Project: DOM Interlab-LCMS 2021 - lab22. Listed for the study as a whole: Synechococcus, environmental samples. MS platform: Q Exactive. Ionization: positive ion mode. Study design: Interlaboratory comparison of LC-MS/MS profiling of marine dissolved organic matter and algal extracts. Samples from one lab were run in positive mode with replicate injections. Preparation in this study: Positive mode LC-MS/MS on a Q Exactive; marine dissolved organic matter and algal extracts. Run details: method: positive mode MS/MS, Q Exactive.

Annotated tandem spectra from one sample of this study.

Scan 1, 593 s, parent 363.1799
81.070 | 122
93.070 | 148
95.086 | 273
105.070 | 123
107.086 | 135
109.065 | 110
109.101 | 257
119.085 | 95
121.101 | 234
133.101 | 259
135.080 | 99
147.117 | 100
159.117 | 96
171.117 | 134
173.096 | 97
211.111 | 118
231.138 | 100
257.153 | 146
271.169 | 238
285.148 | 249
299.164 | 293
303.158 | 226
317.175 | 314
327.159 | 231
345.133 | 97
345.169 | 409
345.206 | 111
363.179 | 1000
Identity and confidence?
Ion C20H27O6+, likely [M+H]+ of C20H26O6; structure open. Confidence 0.90.
Fragment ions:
- 81.070 C6H9+
- 93.070 C7H9+
- 95.086 C7H11+
- 105.070 C8H9+
- 107.086 C8H11+
- 109.065 C7H9O+
- 109.101 C8H13+
- 119.085 C9H11+
- 121.101 C9H13+
- 133.101 C10H13+
- 135.080 C9H11O+
- 147.117 C11H15+
- 159.117 C12H15+
- 171.117 C13H15+
- 173.096 C12H13O+
- 211.111 C15H15O+
- 231.138 C15H19O2+
- 257.153 C17H21O2+
- 271.169 C18H23O2+ (C2H4O4 lost)
- 285.148 C18H21O3+ (C2H6O3 lost)
- 299.164 C19H23O3+ (CH2O2 + H2O lost)
- 303.158 C18H23O4+ (C2H4O2 lost)
- 317.175 C19H25O4+ (CH2O2 lost)
- 327.159 C20H23O4+ (2 H2O lost)
- 345.169 C20H25O5+ (H2O lost)
- 363.179 C20H27O6+ precursor

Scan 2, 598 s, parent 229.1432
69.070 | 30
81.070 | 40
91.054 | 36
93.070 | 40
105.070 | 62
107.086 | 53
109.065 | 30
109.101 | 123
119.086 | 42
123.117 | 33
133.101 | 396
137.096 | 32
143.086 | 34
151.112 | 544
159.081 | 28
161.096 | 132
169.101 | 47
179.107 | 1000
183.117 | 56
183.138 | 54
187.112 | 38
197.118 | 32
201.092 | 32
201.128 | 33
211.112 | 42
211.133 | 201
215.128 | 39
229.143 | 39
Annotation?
Ion C12H21O4+, likely [M+H]+ of C12H20O4; structure open. Confidence 0.98.
Fragment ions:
- 93.070 C7H9+
- 105.070 C8H9+
- 107.086 C8H11+
- 109.101 C8H13+
- 119.086 C9H11+
- 133.101 C10H13+ (C2H8O4 lost)
- 151.112 C10H15O+ (C2H6O3 lost)
- 161.096 C11H13O+ (CH8O3 lost)
- 179.107 C11H15O2+ (CH6O2 lost)
- 183.138 C11H19O2+ (CH2O2 lost)
- 211.133 C12H19O3+ (H2O lost)
- 229.143 C12H21O4+ precursor

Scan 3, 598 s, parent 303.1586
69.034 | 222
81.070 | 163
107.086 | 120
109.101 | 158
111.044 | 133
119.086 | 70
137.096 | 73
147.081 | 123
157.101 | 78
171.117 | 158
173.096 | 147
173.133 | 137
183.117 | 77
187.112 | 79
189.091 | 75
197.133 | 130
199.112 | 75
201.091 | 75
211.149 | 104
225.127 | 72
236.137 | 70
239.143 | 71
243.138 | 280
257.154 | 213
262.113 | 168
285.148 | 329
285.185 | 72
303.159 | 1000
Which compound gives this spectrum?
The ion is C18H23O4+. Confidence 0.99.
Fragment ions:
- 69.034 C4H5O+
- 81.070 C6H9+
- 107.086 C8H11+
- 109.101 C8H13+
- 111.044 C6H7O2+
- 119.086 C9H11+
- 137.096 C9H13O+
- 147.081 C10H11O+
- 157.101 C12H13+
- 171.117 C13H15+
- 173.096 C12H13O+
- 173.133 C13H17+
- 183.117 C14H15+
- 187.112 C13H15O+
- 189.091 C12H13O2+
- 197.133 C15H17+
- 199.112 C14H15O+
- 201.091 C13H13O2+
- 211.149 C16H19+ (C2H4O4 lost)
- 225.127 C16H17O+ (C2H6O3 lost)
- 239.143 C17H19O+ (CH2O2 + H2O lost)
- 243.138 C16H19O2+ (C2H4O2 lost)
- 257.154 C17H21O2+ (CH2O2 lost)
- 285.148 C18H21O3+ (H2O lost)
- 303.159 C18H23O4+ precursor

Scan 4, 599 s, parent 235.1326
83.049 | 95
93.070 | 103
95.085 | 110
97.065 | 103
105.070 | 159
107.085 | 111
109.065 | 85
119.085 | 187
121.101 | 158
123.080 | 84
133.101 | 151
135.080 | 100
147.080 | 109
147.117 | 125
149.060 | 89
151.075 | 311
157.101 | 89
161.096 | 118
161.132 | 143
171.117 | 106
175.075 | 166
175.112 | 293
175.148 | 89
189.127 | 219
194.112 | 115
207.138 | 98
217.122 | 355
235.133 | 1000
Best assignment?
The ion is C14H19O3+. Confidence 1.00.
Fragment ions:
- 83.049 C5H7O+
- 93.070 C7H9+
- 95.085 C7H11+
- 97.065 C6H9O+
- 105.070 C8H9+
- 107.085 C8H11+
- 109.065 C7H9O+
- 119.085 C9H11+
- 121.101 C9H13+
- 123.080 C8H11O+
- 133.101 C10H13+
- 135.080 C9H11O+
- 147.080 C10H11O+ (C4H8O2 lost)
- 147.117 C11H15+ (C3H4O3 lost)
- 149.060 C9H9O2+ (C5H10O lost)
- 151.075 C9H11O2+ (C5H8O lost)
- 157.101 C12H13+ (C2H6O3 lost)
- 161.096 C11H13O+ (C3H6O2 lost)
- 161.132 C12H17+ (C2H2O3 lost)
- 171.117 C13H15+ (CH2O2 + H2O lost)
- 175.075 C11H11O2+ (C3H8O lost)
- 175.112 C12H15O+ (C2H4O2 lost)
- 189.127 C13H17O+ (CH2O2 lost)
- 207.138 C13H19O2+ (CO lost)
- 217.122 C14H17O2+ (H2O lost)
- 235.133 C14H19O3+ precursor

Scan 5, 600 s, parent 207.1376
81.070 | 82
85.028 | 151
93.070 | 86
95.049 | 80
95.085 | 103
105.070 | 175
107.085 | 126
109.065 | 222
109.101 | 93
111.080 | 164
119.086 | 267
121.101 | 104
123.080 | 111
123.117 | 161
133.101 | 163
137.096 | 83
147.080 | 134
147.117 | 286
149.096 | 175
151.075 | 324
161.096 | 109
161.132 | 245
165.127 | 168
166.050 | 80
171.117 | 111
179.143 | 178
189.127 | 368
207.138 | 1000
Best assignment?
The ion is C13H19O2+. Confidence 1.00.
Fragment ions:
- 81.070 C6H9+
- 85.028 C4H5O2+
- 93.070 C7H9+
- 95.049 C6H7O+
- 95.085 C7H11+
- 105.070 C8H9+
- 107.085 C8H11+
- 109.065 C7H9O+ (C6H10O lost)
- 109.101 C8H13+ (C5H6O2 lost)
- 111.080 C7H11O+ (C6H8O lost)
- 119.086 C9H11+ (C4H8O2 lost)
- 121.101 C9H13+ (C4H6O2 lost)
- 123.080 C8H11O+ (C5H8O lost)
- 123.117 C9H15+ (C4H4O2 lost)
- 133.101 C10H13+ (C3H6O2 lost)
- 137.096 C9H13O+ (C4H6O lost)
- 147.080 C10H11O+ (C3H8O lost)
- 147.117 C11H15+ (C2H4O2 lost)
- 149.096 C10H13O+ (C3H6O lost)
- 151.075 C9H11O2+ (C4H8 lost)
- 161.096 C11H13O+ (C2H6O lost)
- 161.132 C12H17+ (CH2O2 lost)
- 165.127 C11H17O+ (C2H2O lost)
- 171.117 C13H15+ (2 H2O lost)
- 179.143 C12H19O+ (CO lost)
- 189.127 C13H17O+ (H2O lost)
- 207.138 C13H19O2+ precursor

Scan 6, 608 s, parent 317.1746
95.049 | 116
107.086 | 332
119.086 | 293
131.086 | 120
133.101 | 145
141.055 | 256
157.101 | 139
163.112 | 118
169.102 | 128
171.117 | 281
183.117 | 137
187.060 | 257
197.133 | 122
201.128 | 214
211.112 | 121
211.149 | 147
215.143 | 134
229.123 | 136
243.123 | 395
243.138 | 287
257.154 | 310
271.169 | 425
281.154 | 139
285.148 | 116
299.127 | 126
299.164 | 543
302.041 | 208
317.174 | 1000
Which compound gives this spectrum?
The ion is C19H25O4+. Confidence 0.99.
Fragment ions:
- 95.049 C6H7O+
- 107.086 C8H11+
- 119.086 C9H11+
- 131.086 C10H11+
- 133.101 C10H13+
- 141.055 C7H9O3+
- 157.101 C12H13+
- 163.112 C11H15O+
- 169.102 C13H13+
- 171.117 C13H15+
- 183.117 C14H15+
- 197.133 C15H17+
- 201.128 C14H17O+
- 211.112 C15H15O+
- 211.149 C16H19+
- 215.143 C15H19O+
- 229.123 C15H17O2+ (C4H8O2 lost)
- 243.138 C16H19O2+ (C3H6O2 lost)
- 257.154 C17H21O2+ (C2H4O2 lost)
- 271.169 C18H23O2+ (CH2O2 lost)
- 281.154 C19H21O2+ (2 H2O lost)
- 285.148 C18H21O3+ (CH4O lost)
- 299.164 C19H23O3+ (H2O lost)
- 317.174 C19H25O4+ precursor

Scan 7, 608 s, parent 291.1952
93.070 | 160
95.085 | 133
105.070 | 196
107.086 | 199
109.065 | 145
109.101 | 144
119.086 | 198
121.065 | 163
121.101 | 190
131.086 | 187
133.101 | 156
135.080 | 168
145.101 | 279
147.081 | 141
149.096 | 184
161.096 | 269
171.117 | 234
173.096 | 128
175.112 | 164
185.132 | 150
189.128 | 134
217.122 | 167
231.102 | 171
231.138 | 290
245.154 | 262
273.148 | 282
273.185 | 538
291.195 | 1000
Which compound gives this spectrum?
The ion is C18H27O3+. Confidence 0.99.
Fragment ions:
- 93.070 C7H9+
- 95.085 C7H11+
- 105.070 C8H9+
- 107.086 C8H11+
- 109.065 C7H9O+
- 109.101 C8H13+
- 119.086 C9H11+
- 121.065 C8H9O+
- 121.101 C9H13+
- 131.086 C10H11+
- 133.101 C10H13+
- 135.080 C9H11O+
- 145.101 C11H13+
- 147.081 C10H11O+
- 149.096 C10H13O+
- 161.096 C11H13O+
- 171.117 C13H15+
- 173.096 C12H13O+
- 175.112 C12H15O+
- 185.132 C14H17+
- 189.128 C13H17O+
- 217.122 C14H17O2+ (C4H10O lost)
- 231.138 C15H19O2+ (C3H8O lost)
- 245.154 C16H21O2+ (C2H6O lost)
- 273.185 C18H25O2+ (H2O lost)
- 291.195 C18H27O3+ precursor

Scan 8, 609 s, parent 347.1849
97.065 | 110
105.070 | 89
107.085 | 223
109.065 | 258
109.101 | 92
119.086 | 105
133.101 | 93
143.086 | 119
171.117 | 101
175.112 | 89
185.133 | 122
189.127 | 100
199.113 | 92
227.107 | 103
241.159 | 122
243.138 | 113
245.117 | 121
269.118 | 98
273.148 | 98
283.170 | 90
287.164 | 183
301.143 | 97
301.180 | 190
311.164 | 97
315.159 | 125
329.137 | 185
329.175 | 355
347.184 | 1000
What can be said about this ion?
The ion is C20H27O5+. Confidence 0.99.
Fragment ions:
- 97.065 C6H9O+
- 105.070 C8H9+
- 107.085 C8H11+
- 109.065 C7H9O+
- 109.101 C8H13+
- 119.086 C9H11+
- 133.101 C10H13+
- 143.086 C11H11+
- 171.117 C13H15+
- 175.112 C12H15O+
- 185.133 C14H17+
- 189.127 C13H17O+
- 199.113 C14H15O+
- 227.107 C15H15O2+
- 241.159 C17H21O+
- 243.138 C16H19O2+
- 245.117 C15H17O3+
- 269.118 C17H17O3+ (C3H10O2 lost)
- 273.148 C17H21O3+ (C3H6O2 lost)
- 283.170 C19H23O2+ (CH2O2 + H2O lost)
- 287.164 C18H23O3+ (C2H4O2 lost)
- 301.143 C18H21O4+ (C2H6O lost)
- 301.180 C19H25O3+ (CH2O2 lost)
- 311.164 C20H23O3+ (2 H2O lost)
- 315.159 C19H23O4+ (CH4O lost)
- 329.175 C20H25O4+ (H2O lost)
- 347.184 C20H27O5+ precursor

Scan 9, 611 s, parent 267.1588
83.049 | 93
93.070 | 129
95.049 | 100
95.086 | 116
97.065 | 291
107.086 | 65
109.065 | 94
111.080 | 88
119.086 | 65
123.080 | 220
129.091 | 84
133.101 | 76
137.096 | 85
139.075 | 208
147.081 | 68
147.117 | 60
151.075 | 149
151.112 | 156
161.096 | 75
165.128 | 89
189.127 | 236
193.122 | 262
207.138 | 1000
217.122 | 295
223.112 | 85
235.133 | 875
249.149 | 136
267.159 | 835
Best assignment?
The ion is C15H23O4+. Confidence 1.00.
Fragment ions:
- 83.049 C5H7O+
- 93.070 C7H9+
- 95.049 C6H7O+
- 95.086 C7H11+
- 97.065 C6H9O+
- 107.086 C8H11+
- 109.065 C7H9O+
- 111.080 C7H11O+
- 119.086 C9H11+
- 123.080 C8H11O+
- 129.091 C7H13O2+
- 133.101 C10H13+
- 137.096 C9H13O+
- 139.075 C8H11O2+
- 147.081 C10H11O+
- 147.117 C11H15+
- 151.075 C9H11O2+
- 151.112 C10H15O+
- 161.096 C11H13O+
- 165.128 C11H17O+
- 189.127 C13H17O+ (C2H6O3 lost)
- 193.122 C12H17O2+ (C3H6O2 lost)
- 207.138 C13H19O2+ (C2H4O2 lost)
- 217.122 C14H17O2+ (CH6O2 lost)
- 235.133 C14H19O3+ (CH4O lost)
- 249.149 C15H21O3+ (H2O lost)
- 267.159 C15H23O4+ precursor

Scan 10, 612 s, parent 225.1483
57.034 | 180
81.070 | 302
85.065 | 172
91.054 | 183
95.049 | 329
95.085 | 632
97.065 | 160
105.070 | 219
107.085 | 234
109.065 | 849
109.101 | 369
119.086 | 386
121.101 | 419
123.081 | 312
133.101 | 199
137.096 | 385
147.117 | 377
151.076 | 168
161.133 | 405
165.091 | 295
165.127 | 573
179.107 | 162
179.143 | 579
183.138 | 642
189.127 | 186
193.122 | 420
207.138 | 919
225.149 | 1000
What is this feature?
The ion is C13H21O3+. Confidence 1.00.
Fragment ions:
- 57.034 C3H5O+
- 81.070 C6H9+
- 85.065 C5H9O+
- 91.054 C7H7+
- 95.049 C6H7O+
- 95.085 C7H11+
- 97.065 C6H9O+
- 105.070 C8H9+
- 107.085 C8H11+
- 109.065 C7H9O+
- 109.101 C8H13+
- 119.086 C9H11+
- 121.101 C9H13+
- 123.081 C8H11O+
- 133.101 C10H13+ (C3H8O3 lost)
- 137.096 C9H13O+ (C4H8O2 lost)
- 147.117 C11H15+ (C2H6O3 lost)
- 151.076 C9H11O2+ (C4H10O lost)
- 161.133 C12H17+ (CH2O2 + H2O lost)
- 165.091 C10H13O2+ (C3H8O lost)
- 165.127 C11H17O+ (C2H4O2 lost)
- 179.107 C11H15O2+ (C2H6O lost)
- 179.143 C12H19O+ (CH2O2 lost)
- 183.138 C11H19O2+ (C2H2O lost)
- 189.127 C13H17O+ (2 H2O lost)
- 193.122 C12H17O2+ (CH4O lost)
- 207.138 C13H19O2+ (H2O lost)
- 225.149 C13H21O3+ precursor

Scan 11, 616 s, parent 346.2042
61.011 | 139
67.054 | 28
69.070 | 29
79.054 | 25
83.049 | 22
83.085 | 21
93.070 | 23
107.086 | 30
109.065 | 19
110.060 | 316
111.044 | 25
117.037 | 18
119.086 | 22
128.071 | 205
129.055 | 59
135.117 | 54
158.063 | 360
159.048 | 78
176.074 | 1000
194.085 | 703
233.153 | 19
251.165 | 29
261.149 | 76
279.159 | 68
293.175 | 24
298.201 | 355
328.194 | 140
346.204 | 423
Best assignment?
Tentative composition C17H32NO4S+. Confidence 0.87.
Fragment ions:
- 61.011 C2H5S+
- 110.060 C6H8NO+
- 128.071 C6H10NO2+
- 129.055 C6H9O3+
- 135.117 C10H15+
- 158.063 C7H12NOS+
- 159.048 C7H11O2S+
- 176.074 C7H14NO2S+
- 194.085 C7H16NO3S+
- 298.201 C16H28NO4+ (CH4S lost)
- 328.194 C17H30NO3S+ (H2O lost)
- 346.204 C17H32NO4S+ precursor

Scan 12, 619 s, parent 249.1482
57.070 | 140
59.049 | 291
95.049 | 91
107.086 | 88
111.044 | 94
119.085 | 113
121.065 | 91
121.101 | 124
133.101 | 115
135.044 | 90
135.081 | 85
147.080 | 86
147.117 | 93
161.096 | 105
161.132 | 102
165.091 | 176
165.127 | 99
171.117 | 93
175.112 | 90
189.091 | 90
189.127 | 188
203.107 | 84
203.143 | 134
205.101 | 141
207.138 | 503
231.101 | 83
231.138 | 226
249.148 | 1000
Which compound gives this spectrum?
The ion is C15H21O3+. Confidence 1.00.
Fragment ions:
- 57.070 C4H9+
- 59.049 C3H7O+
- 95.049 C6H7O+
- 107.086 C8H11+
- 111.044 C6H7O2+
- 119.085 C9H11+
- 121.065 C8H9O+
- 121.101 C9H13+
- 133.101 C10H13+
- 135.044 C8H7O2+
- 135.081 C9H11O+
- 147.080 C10H11O+
- 147.117 C11H15+
- 161.096 C11H13O+ (C4H8O2 lost)
- 161.132 C12H17+ (C3H4O3 lost)
- 165.091 C10H13O2+ (C5H8O lost)
- 165.127 C11H17O+ (C4H4O2 lost)
- 171.117 C13H15+ (C2H6O3 lost)
- 175.112 C12H15O+ (C3H6O2 lost)
- 189.091 C12H13O2+ (C3H8O lost)
- 189.127 C13H17O+ (C2H4O2 lost)
- 203.107 C13H15O2+ (C2H6O lost)
- 203.143 C14H19O+ (CH2O2 lost)
- 207.138 C13H19O2+ (C2H2O lost)
- 231.138 C15H19O2+ (H2O lost)
- 249.148 C15H21O3+ precursor

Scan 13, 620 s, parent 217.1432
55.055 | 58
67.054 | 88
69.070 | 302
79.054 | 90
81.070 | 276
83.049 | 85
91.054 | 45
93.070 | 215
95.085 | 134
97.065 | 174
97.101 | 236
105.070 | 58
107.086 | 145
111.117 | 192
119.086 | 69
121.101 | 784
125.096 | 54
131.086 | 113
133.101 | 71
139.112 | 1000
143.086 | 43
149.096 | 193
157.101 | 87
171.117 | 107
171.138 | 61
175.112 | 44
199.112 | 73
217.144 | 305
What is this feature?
10-Methoxy-10-oxodecanoic acid, C11H20O4, [M+H]+, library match (level 2). SMILES COC(=O)CCCCCCCCC(=O)O. Belongs to Organic acids and derivatives > Hydroxy acids and derivatives.
Fragment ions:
- 55.055 C4H7+
- 67.054 C5H7+
- 69.070 C5H9+
- 79.054 C6H7+
- 81.070 C6H9+
- 83.049 C5H7O+
- 91.054 C7H7+
- 93.070 C7H9+
- 95.085 C7H11+
- 97.065 C6H9O+
- 97.101 C7H13+
- 105.070 C8H9+
- 107.086 C8H11+
- 111.117 C8H15+
- 119.086 C9H11+ (C2H10O4 lost)
- 121.101 C9H13+ (C2H8O4 lost)
- 131.086 C10H11+ (CH10O4 lost)
- 139.112 C9H15O+ (C2H6O3 lost)
- 149.096 C10H13O+ (CH8O3 lost)
- 171.138 C10H19O2+ (CH2O2 lost)
- 217.144 C11H21O4+ precursor

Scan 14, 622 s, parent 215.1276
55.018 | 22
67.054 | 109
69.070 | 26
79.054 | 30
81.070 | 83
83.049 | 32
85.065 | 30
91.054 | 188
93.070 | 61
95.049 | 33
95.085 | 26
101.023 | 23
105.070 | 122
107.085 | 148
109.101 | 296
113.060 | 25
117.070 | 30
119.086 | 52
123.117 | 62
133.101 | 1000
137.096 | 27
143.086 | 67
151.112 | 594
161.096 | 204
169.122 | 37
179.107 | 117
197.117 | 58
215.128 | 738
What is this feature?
Formula C11H18O4, ion [M+H]+. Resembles 2-Undecenedioic acid (O=C(O)C=CCCCCCCCC(=O)O) but not peak for peak; possibly an isomer. In shorthand, FA 11:2;O2. Class: Lipids and lipid-like molecules > Fatty Acyls.
Fragment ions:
- 79.054 C6H7+
- 81.070 C6H9+
- 83.049 C5H7O+
- 85.065 C5H9O+
- 91.054 C7H7+
- 93.070 C7H9+
- 95.049 C6H7O+
- 105.070 C8H9+
- 107.085 C8H11+
- 109.101 C8H13+
- 113.060 C6H9O2+
- 123.117 C9H15+ (C2H4O4 lost)
- 133.101 C10H13+ (CH6O4 lost)
- 151.112 C10H15O+ (CH2O2 + H2O lost)
- 215.128 C11H19O4+ precursor

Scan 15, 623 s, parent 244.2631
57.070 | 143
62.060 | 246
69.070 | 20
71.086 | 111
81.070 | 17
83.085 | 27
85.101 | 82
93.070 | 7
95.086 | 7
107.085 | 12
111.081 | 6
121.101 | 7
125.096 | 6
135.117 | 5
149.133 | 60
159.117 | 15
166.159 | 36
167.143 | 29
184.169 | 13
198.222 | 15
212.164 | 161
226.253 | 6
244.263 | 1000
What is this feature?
Ion C15H34NO+, likely [M+H]+ of C15H33NO; structure open. Confidence 0.93.
Fragment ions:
- 57.070 C4H9+
- 62.060 C2H8NO+
- 69.070 C5H9+
- 71.086 C5H11+
- 81.070 C6H9+
- 83.085 C6H11+
- 85.101 C6H13+
- 198.222 C13H28N+ (C2H6O lost)
- 244.263 C15H34NO+ precursor
Structure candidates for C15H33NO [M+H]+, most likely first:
- 2-(tridecan-2-ylamino)ethanol, CCCCCCCCCCCC(C)NCCO: 0.15
- none of these: 0.85

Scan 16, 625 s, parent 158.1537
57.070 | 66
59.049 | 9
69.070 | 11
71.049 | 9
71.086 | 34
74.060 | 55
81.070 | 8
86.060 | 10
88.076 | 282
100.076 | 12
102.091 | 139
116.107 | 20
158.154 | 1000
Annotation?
Level 3: related to the [M+H]+ ion of Perlargonic acid, CCCCCCCCC(=O)O, with +HN -O (-0.9840 Da). Ion C9H20NO+, neutral C9H19NO. Probably O replaced by NH (such as acid to amide); the site is not known. The formula is firmer than the structure.
Fragment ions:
- 57.070 C4H9+
- 59.049 C3H7O+ (C6H13N lost)
- 69.070 C5H9+ (C4H11NO lost)
- 71.049 C4H7O+ (C5H13N lost)
- 71.086 C5H11+ (C4H9NO lost)
- 74.060 C3H8NO+ (C6H12 lost)
- 81.070 C6H9+ (C3H11NO lost)
- 86.060 C4H8NO+ (C5H12 lost)
- 88.076 C4H10NO+ (C5H10 lost)
- 100.076 C5H10NO+ (C4H10 lost)
- 102.091 C5H12NO+ (C4H8 lost)
- 116.107 C6H14NO+ (C3H6 lost)
- 158.154 C9H20NO+ precursor

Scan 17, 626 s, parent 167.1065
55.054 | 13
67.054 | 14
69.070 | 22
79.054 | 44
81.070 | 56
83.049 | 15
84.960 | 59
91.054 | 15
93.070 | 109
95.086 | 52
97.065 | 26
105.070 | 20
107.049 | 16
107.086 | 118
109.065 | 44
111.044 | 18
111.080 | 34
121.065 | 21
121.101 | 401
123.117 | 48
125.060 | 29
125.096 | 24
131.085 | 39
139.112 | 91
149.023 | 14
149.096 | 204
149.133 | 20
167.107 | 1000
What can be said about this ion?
The ion is C10H15O2+. Confidence 1.00.
Fragment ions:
- 69.070 C5H9+ (C5H6O2 lost)
- 79.054 C6H7+ (C4H8O2 lost)
- 81.070 C6H9+ (C4H6O2 lost)
- 93.070 C7H9+ (C3H6O2 lost)
- 95.086 C7H11+ (C3H4O2 lost)
- 97.065 C6H9O+ (C4H6O lost)
- 105.070 C8H9+ (C2H6O2 lost)
- 107.049 C7H7O+ (C3H8O lost)
- 107.086 C8H11+ (C2H4O2 lost)
- 109.065 C7H9O+ (C3H6O lost)
- 111.044 C6H7O2+ (C4H8 lost)
- 111.080 C7H11O+ (C3H4O lost)
- 121.065 C8H9O+ (C2H6O lost)
- 121.101 C9H13+ (CH2O2 lost)
- 123.117 C9H15+ (CO2 lost)
- 125.060 C7H9O2+ (C3H6 lost)
- 125.096 C8H13O+ (C2H2O lost)
- 131.085 C10H11+ (2 H2O lost)
- 139.112 C9H15O+ (CO lost)
- 149.096 C10H13O+ (H2O lost)
- 167.107 C10H15O2+ precursor

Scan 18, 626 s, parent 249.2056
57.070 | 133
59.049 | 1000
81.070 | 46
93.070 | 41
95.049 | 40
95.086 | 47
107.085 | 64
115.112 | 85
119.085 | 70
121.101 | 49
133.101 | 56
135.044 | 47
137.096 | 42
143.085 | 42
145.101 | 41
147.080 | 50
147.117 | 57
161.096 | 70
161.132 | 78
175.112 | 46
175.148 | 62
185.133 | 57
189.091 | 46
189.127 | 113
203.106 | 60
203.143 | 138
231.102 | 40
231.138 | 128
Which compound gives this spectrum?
Ion C13H29O4+, likely [M+H]+ of C13H28O4; structure open. Likely class: Organooxygen compounds. Confidence 0.96.
Fragment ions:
- 57.070 C4H9+
- 59.049 C3H7O+
- 81.070 C6H9+
- 93.070 C7H9+
- 95.049 C6H7O+
- 95.086 C7H11+
- 107.085 C8H11+
- 115.112 C7H15O+
- 119.085 C9H11+
- 121.101 C9H13+
- 133.101 C10H13+
- 147.117 C11H15+
- 161.132 C12H17+ (CH12O4 lost)

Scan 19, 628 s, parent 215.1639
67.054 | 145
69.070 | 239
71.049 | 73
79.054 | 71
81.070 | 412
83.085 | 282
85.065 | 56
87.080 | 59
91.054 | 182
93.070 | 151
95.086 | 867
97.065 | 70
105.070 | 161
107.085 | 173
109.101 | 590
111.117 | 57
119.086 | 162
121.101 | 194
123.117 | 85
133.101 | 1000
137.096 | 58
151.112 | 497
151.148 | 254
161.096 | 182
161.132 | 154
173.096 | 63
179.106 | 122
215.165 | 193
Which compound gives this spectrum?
Ion C12H23O3+, likely [M+H]+ of C12H22O3; structure open. Confidence 0.91.
Fragment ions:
- 67.054 C5H7+
- 69.070 C5H9+
- 71.049 C4H7O+
- 79.054 C6H7+
- 81.070 C6H9+
- 83.085 C6H11+
- 85.065 C5H9O+
- 87.080 C5H11O+
- 91.054 C7H7+
- 93.070 C7H9+
- 95.086 C7H11+
- 97.065 C6H9O+
- 105.070 C8H9+
- 107.085 C8H11+
- 109.101 C8H13+
- 111.117 C8H15+
- 119.086 C9H11+ (C3H12O3 lost)
- 121.101 C9H13+ (C3H10O3 lost)
- 123.117 C9H15+ (C3H8O3 lost)
- 133.101 C10H13+ (C2H10O3 lost)
- 137.096 C9H13O+ (C3H10O2 lost)
- 151.112 C10H15O+ (C2H8O2 lost)
- 151.148 C11H19+ (CH2O2 + H2O lost)
- 161.132 C12H17+ (3 H2O lost)
- 215.165 C12H23O3+ precursor

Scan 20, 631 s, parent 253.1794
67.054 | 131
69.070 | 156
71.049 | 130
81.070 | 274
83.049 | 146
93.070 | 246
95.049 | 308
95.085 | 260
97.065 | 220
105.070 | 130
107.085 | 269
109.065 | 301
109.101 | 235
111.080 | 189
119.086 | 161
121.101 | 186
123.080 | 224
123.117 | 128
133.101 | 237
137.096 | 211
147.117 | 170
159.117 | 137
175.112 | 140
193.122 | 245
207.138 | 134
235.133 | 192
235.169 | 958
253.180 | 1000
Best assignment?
The ion is C15H25O3+. Confidence 1.00.
Fragment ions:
- 67.054 C5H7+
- 69.070 C5H9+
- 71.049 C4H7O+
- 81.070 C6H9+
- 83.049 C5H7O+
- 93.070 C7H9+
- 95.049 C6H7O+
- 95.085 C7H11+
- 97.065 C6H9O+
- 105.070 C8H9+
- 107.085 C8H11+
- 109.065 C7H9O+
- 109.101 C8H13+
- 111.080 C7H11O+
- 119.086 C9H11+
- 121.101 C9H13+
- 123.080 C8H11O+
- 123.117 C9H15+
- 133.101 C10H13+
- 137.096 C9H13O+
- 147.117 C11H15+
- 159.117 C12H15+ (C3H10O3 lost)
- 175.112 C12H15O+ (C3H10O2 lost)
- 193.122 C12H17O2+ (C3H8O lost)
- 207.138 C13H19O2+ (C2H6O lost)
- 235.169 C15H23O2+ (H2O lost)
- 253.180 C15H25O3+ precursor
